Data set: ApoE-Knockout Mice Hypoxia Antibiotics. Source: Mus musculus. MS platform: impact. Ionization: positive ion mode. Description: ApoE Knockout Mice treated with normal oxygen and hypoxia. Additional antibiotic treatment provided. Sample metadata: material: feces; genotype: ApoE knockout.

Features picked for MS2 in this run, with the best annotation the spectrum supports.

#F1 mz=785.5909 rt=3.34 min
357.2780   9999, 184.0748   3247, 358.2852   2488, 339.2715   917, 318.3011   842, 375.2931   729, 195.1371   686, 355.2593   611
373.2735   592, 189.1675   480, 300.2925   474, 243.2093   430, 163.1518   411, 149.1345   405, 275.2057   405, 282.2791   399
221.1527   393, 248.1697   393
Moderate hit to ChenoDeoxyCholic acid, CC(CCC(=O)O)C1CCC2C3C(O)CC4CC(O)CCC4(C)C3CCC12C; C24H40O4 as [2M+H]+. The formula is firmer than the structure. Could also be Hyodeoxycholic acid (CC(CCC(=O)O)C1CCC2C3CC(O)C4CC(O)CCC4(C)C3CCC12C). Belongs to Lipids and lipid-like molecules / Steroids and steroid derivatives.
Fragment ions: 195.1371: C12H19O2+; 221.1527: C14H21O2+; 243.2093: C18H27+; 339.2715: C24H35O+; 357.2780: C24H37O2+; 375.2931: C24H39O3+

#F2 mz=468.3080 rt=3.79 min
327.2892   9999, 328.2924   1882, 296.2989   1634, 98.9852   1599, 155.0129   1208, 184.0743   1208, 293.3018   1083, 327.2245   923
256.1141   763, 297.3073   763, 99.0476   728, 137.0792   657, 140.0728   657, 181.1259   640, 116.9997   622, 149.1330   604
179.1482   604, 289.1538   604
Ion formula C22H47NO7P+; adduct and structure open. Class: Glycerophospholipids. (p = 0.99).
Fragment ions: 98.9852: H4O4P+; 149.1330: C11H17+; 184.0743: C5H15NO4P+; 327.2892: C20H39O3+

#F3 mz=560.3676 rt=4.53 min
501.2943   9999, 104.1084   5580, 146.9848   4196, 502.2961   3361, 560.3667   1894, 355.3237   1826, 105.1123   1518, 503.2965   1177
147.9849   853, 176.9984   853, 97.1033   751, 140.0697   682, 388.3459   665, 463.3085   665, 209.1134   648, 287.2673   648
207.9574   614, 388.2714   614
Ion formula C27H56NNaO7P+; adduct and structure open. Class: Glycerophospholipids. (p = 0.99).
Fragment ions: 104.1084: C5H14NO+; 146.9848: C4H4O4P+; 209.1134: C10H18NaO3+; 388.3459: C22H46NO4+; 501.2943: C24H47NaO7P+; 560.3667: C27H56NNaO7P+ precursor

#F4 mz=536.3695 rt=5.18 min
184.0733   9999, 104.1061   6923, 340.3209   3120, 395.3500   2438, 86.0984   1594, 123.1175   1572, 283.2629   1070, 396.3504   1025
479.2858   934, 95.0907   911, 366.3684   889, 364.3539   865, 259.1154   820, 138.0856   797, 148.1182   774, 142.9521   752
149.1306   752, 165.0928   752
Ion formula C27H55NO7P+; adduct and structure open. Class: Glycerophospholipids. (p = 0.99).
Fragment ions: 104.1061: C5H14NO+; 123.1175: C9H15+; 142.9521: C4O4P+; 165.0928: C10H13O2+; 184.0733: C5H15NO4P+; 283.2629: C18H35O2+; 340.3209: C21H42NO2+; 395.3500: C25H47O3+

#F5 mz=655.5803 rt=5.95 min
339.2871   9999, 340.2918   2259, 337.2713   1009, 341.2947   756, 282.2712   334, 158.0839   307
Ion formula C38H80NaO6+; adduct and structure open. (p = 0.91)

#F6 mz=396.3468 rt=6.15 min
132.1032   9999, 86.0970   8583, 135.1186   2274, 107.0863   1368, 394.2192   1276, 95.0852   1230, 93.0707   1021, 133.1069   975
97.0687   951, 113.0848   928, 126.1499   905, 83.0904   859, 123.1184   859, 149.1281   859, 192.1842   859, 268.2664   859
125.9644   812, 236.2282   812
[M+H]+ of C24H45NO3. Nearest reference: FA 18:1 amide of leucine; the fit is partial. The chain is known only by its carbons and double bonds. Compound class: N-acyl amide.
Fragment ions: 86.0970: C5H12N+; 93.0707: C7H9+; 95.0852: C7H11+; 107.0863: C8H11+; 123.1184: C9H15+; 132.1032: C6H14NO2+; 135.1186: C10H15+
